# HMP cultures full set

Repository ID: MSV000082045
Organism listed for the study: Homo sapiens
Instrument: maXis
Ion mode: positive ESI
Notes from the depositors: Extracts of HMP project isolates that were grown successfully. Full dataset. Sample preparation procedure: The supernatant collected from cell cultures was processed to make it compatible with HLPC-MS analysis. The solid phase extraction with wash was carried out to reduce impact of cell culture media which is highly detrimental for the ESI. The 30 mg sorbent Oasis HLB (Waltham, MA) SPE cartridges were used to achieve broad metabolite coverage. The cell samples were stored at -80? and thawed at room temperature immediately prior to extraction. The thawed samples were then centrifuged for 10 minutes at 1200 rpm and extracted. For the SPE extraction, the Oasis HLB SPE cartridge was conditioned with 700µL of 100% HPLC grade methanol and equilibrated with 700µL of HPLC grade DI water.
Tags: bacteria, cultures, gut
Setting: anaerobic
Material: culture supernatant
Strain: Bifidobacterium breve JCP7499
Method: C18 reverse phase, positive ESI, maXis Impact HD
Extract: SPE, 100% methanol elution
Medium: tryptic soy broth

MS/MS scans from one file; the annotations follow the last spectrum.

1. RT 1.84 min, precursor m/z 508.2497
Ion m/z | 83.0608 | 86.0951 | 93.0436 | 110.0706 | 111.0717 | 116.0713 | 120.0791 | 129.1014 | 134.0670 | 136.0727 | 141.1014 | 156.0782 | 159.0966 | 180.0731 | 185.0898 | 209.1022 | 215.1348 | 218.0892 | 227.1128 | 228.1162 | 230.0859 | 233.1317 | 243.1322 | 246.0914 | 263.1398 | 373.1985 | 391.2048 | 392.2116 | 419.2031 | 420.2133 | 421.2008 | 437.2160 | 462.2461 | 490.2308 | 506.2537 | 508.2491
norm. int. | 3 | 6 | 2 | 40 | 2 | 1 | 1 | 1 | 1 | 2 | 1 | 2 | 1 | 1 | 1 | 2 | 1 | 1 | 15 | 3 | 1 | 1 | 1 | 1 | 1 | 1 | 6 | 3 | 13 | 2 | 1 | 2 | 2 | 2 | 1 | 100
label | C4H7N2+ | C5H12N+ | C5H5N2+ | C5H8N3+ | - | - | - | - | - | - | - | - | - | - | - | - | - | - | - | - | - | - | - | - | - | - | - | C15H30N5O7+ (loss of C7H4N2) | C19H27N6O5+ (loss of C3H7NO2) | - | - | - | C21H32N7O5+ (loss of CH2O2) | - | - | C22H34N7O7+ (precursor)
2. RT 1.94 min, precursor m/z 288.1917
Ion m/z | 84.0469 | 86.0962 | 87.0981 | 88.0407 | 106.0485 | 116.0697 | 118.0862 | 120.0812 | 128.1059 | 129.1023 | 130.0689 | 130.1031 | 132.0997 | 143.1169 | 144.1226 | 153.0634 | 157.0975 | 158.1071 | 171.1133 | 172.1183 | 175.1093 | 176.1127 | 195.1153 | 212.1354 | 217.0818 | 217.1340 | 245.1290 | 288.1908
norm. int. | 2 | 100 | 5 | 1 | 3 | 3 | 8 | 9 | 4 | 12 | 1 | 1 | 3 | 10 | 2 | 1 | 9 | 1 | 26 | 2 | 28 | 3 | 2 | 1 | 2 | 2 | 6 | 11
label | - | C5H12N+ | - | - | - | - | C5H12NO2+ (loss of C8H14N2O2) | C8H10N+ (loss of C5H16N2O4) | C7H14NO+ (loss of C6H12N2O3) | C6H13N2O+ (loss of C7H13NO3) | - | - | - | C7H15N2O+ (loss of C6H11NO3) | - | - | C7H13N2O2+ (loss of C6H13NO2) | - | C8H15N2O2+ (loss of C5H11NO2) | - | C10H13N3+• | - | - | - | - | - | - | C13H26N3O4+ (precursor)
3. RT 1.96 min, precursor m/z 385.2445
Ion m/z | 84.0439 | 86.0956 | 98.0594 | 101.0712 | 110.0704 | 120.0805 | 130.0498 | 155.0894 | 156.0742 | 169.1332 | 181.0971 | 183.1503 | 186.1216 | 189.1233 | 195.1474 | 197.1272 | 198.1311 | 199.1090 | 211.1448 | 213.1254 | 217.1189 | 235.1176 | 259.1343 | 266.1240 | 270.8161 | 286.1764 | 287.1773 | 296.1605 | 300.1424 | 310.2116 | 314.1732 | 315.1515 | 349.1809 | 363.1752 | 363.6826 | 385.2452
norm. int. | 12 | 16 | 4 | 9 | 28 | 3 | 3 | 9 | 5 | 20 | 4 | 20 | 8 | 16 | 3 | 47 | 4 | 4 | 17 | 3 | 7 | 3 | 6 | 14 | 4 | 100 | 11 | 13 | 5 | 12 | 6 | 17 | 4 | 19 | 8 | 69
label | C4H6NO+ | C5H12N+ | - | C4H9N2O+ | C5H8N3+ | - | - | - | - | C9H17N2O+ | C9H13N2O2+ | - | - | C8H17N2O3+ (loss of C10H16N2O2) | - | C10H17N2O2+ (loss of C8H16N2O3) | - | - | C11H19N2O2+ (loss of C7H14N2O3) | - | C9H17N2O4+ (loss of C9H16N2O) | - | - | C13H18N2O4+• | - | C13H24N3O4+ (loss of C5H9NO) | - | C14H22N3O4+ (loss of C4H11NO) | - | C16H28N3O3+ (loss of C2H5NO2) | - | - | - | - | - | C18H33N4O5+ (precursor)
4. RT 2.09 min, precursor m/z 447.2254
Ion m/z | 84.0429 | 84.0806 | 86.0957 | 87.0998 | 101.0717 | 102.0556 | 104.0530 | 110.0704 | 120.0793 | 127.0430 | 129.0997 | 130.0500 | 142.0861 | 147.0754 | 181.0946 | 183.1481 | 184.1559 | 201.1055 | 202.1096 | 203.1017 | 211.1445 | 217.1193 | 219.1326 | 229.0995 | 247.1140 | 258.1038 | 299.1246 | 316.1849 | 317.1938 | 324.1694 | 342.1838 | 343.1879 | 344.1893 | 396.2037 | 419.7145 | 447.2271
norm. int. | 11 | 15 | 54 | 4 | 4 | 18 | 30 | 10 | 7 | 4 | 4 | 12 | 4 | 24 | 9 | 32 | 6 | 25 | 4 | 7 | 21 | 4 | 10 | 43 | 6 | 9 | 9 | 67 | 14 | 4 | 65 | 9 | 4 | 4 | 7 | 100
label | - | C5H10N+ | C5H12N+ | - | C4H9N2O+ | C4H8NO2+ | C4H10NS+ | C5H8N3+ | C8H10N+ | - | - | C5H8NO3+ | C7H12NO2+ | C5H11N2O3+ | - | C10H19N2O+ | - | C9H17N2OS+ | - | C8H15N2O4+ | C11H19N2O2+ | C9H17N2O4+ | C9H19N2O4+ | - | - | C11H18N2O3S+• | - | - | C16H29O6+ (loss of C3H6N4S) | - | C16H28N3O3S+ (loss of C3H7NO3) | - | - | - | - | C19H35N4O6S+ (precursor)
5. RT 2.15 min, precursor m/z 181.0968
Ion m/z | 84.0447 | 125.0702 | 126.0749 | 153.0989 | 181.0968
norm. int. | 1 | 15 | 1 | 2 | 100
label | C4H6NO+ (loss of C5H7NO) | C6H9N2O+ (loss of C3H4O) | - | - | C9H13N2O2+ (precursor)
6. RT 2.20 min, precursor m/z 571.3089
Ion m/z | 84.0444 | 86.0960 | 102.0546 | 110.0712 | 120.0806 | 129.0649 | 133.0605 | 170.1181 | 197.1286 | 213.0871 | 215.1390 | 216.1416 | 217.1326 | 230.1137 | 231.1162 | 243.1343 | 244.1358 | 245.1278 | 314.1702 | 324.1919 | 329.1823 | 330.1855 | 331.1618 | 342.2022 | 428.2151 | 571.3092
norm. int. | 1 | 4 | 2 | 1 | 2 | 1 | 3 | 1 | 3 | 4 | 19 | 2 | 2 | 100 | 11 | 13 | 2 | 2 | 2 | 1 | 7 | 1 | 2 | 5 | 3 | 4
label | - | C5H12N+ | - | - | - | - | - | - | - | - | C10H19N2O3+ | - | - | C9H16N3O4+ | - | - | - | - | - | - | C14H25N4O5+ | - | - | C16H28N3O5+ | - | C25H43N6O9+ (precursor)
7. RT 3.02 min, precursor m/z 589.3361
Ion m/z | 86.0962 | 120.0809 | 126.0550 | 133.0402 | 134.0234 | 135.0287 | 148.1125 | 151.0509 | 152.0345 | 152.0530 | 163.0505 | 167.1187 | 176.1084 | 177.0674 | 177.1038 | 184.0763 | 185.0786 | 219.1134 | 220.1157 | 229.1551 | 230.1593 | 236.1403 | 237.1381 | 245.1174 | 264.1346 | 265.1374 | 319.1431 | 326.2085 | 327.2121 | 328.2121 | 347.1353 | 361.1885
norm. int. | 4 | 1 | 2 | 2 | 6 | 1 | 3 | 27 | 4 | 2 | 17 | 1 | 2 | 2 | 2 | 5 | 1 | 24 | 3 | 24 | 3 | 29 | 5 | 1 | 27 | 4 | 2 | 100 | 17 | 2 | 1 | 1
label | C5H12N+ | - | - | - | C7H4NO2+ | - | - | C7H7N2O2+ | - | - | C8H7N2O2+ | - | - | - | - | C12H10NO+ | - | C12H15N2O2+ | - | C11H21N2O3+ | - | - | C16H17N2+ | - | C13H18N3O3+ | - | - | - | - | - | - | -
8. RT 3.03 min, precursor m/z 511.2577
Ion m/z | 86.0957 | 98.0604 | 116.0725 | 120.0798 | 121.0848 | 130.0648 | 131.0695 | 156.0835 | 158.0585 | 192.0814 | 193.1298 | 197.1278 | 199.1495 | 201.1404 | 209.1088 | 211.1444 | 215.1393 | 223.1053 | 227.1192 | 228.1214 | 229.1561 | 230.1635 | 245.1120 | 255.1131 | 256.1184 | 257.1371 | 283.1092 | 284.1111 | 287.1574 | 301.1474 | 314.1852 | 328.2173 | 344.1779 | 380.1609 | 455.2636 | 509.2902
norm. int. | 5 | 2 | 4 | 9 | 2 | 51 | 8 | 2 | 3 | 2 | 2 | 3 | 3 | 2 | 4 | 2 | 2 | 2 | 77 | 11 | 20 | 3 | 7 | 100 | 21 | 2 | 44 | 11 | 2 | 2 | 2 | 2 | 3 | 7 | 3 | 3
label | C5H12N+ | - | - | C8H10N+ | - | C9H8N+ | - | - | - | - | - | - | - | - | - | - | - | - | - | - | C14H19N3+• | - | C10H17N2O5+ | C15H15N2O2+ | - | - | - | - | - | - | - | - | - | - | - | -
9. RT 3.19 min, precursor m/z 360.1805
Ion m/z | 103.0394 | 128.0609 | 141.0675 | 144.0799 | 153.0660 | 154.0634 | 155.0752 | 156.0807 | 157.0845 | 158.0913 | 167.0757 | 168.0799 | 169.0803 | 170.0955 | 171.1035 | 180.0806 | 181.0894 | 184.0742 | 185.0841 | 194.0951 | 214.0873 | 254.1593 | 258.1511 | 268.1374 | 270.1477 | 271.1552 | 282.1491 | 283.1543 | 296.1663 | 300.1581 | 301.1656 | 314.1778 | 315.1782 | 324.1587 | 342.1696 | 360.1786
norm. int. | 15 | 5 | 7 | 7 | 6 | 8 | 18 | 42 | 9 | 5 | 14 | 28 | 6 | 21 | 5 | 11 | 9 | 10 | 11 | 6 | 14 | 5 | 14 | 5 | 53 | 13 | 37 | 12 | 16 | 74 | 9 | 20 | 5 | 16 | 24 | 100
label | C4H7O3+ | - | - | C10H10N+ | - | - | - | C11H10N+ | - | - | - | C12H10N+ (loss of C8H16O5) | - | C12H12N+ (loss of C8H14O5) | - | C13H10N+ (loss of C7H16O5) | C13H11N+• | C12H10NO+ (loss of C8H16O4) | C12H11NO+• | C14H12N+ (loss of C6H14O5) | C13H12NO2+ (loss of C7H14O3) | - | - | - | C17H20NO2+ (loss of C3H6O3) | - | C18H20NO2+ (loss of C2H6O3) | - | - | C18H22NO3+ (loss of C2H4O2) | C18H23NO3+• | - | - | C20H22NO3+ (loss of 2 H2O) | C20H24NO4+ (loss of H2O) | C20H26NO5+ (precursor)
10. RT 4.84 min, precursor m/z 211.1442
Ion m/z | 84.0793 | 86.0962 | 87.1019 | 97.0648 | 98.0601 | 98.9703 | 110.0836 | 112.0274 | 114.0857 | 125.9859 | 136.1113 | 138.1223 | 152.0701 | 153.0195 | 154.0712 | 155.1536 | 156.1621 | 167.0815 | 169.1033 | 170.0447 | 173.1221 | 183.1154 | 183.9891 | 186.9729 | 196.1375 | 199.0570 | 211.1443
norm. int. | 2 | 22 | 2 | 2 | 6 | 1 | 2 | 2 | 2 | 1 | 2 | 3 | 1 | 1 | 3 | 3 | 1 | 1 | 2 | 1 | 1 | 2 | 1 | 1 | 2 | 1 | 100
label | C5H10N+ (loss of C6H9NO2) | C5H12N+ (loss of C6H7NO2) | - | C6H9O+ (loss of C5H10N2O) | C5H8NO+ (loss of C6H11NO) | - | - | - | - | - | C9H14N+ (loss of C2H5NO2) | - | C8H10NO2+ (loss of C3H9N) | - | - | C9H19N2+ (loss of C2O2) | - | C8H11N2O2+ (loss of C3H8) | - | - | - | - | - | - | - | - | C11H19N2O2+ (precursor)
11. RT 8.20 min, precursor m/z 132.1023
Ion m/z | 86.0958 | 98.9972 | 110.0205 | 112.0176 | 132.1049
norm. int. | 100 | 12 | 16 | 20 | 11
label | C5H12N+ (loss of CH2O2) | - | - | - | -
12. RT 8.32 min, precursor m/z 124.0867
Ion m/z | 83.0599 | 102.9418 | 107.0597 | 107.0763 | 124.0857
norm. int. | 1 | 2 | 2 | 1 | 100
label | C4H7N2+ (loss of C2H3N) | - | C6H7N2+ (loss of NH3) | - | C6H10N3+ (precursor)

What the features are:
1 (508.2497): Ion C22H34N7O7+, likely [M+H]+ of C22H33N7O7; structure open.
Candidates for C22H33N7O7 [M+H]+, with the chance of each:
- CCC(C)C(NC(=O)CNC(=O)C1CCC(=O)N1)C(=O)NC(Cc1cnc[nH]1)C(=O)NC(C)C(=O)O (in silico) (21%)
- something else (79%)
2 (288.1917): Ion C13H26N3O4+, likely [M+H]+ of C13H25N3O4; structure open. (p = 1.00).
Candidates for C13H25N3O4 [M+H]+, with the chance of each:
- Leu-Gly-Val, CC(C)CC(N)C(=O)NCC(=O)NC(C(=O)O)C(C)C (28%)
- Ile-Gly-Val, CCC(C)C(N)C(=O)NCC(=O)NC(C(=O)O)C(C)C (17%)
- something else (55%)
3 (385.2445): Ion C18H33N4O5+, likely [M+H]+ of C18H32N4O5; structure open. Class: Polypeptides. (p = 0.98)
4 (447.2254): Ion C19H35N4O6S+, likely [M+H]+ of C19H34N4O6S; structure open.
Candidates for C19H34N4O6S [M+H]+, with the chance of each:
- CSCCC(N)C(=O)N1CCCC1C(=O)NC(CC(C)C)C(=O)NC(CO)C(=O)O (in silico) (8%)
- CCC(C)C(NC(=O)C1CCCN1C(=O)C(N)CCSC)C(=O)NC(CO)C(=O)O (in silico) (7%)
- something else (85%)
5 (181.0968): The ion is C9H13N2O2+. May be an in-source fragment.
6 (571.3089): Ion C25H43N6O9+, likely [M+H]+ of C25H42N6O9; structure open.
Candidates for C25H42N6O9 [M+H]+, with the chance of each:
- CCC(C)C(NC(=O)C(N)CCC(=O)O)C(=O)NC(C(=O)N1CCCC1C(=O)NC(CC(N)=O)C(=O)O)C(C)C (49%)
- something else (51%)
7 (589.3361): Ion C29H45N6O7+, likely [M+H]+ of C29H44N6O7; structure open.
8 (511.2577): Ion C27H35N4O6+, likely [M+H]+ of C27H34N4O6; structure open. (p = 0.94)
9 (360.1805): Ion C20H26NO5+, likely [M+H]+ of C20H25NO5; structure open. (p = 0.93)
10 (211.1442): The ion is C11H19N2O2+. (p = 0.98)
11 (132.1023): Ion C6H14NO2+, likely [M+H]+ of C6H13NO2; structure open. Class: Carboxylic acids and derivatives. (p = 0.97).
Candidates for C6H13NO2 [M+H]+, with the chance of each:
- Isoleucine, CCC(C)C(N)C(=O)O (30%)
- Leucine, CC(C)CC(N)C(=O)O (5%)
- something else (65%)
12 (124.0867): The ion is C6H10N3+.
